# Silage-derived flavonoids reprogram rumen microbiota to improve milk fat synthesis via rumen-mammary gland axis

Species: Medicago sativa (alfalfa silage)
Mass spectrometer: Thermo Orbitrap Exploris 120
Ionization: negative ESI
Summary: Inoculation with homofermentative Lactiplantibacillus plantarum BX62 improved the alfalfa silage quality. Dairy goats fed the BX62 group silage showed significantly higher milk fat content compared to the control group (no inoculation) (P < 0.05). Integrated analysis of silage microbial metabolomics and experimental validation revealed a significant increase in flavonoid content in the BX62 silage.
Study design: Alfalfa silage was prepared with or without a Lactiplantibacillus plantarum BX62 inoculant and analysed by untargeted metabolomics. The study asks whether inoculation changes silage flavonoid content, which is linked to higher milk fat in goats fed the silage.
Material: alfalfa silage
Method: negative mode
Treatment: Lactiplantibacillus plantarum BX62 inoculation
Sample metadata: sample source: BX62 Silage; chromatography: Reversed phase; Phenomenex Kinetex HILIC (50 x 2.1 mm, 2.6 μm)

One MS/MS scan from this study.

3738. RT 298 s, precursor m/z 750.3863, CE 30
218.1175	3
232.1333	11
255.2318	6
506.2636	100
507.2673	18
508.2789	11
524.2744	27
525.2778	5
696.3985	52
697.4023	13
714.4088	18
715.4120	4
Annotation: Unknown.
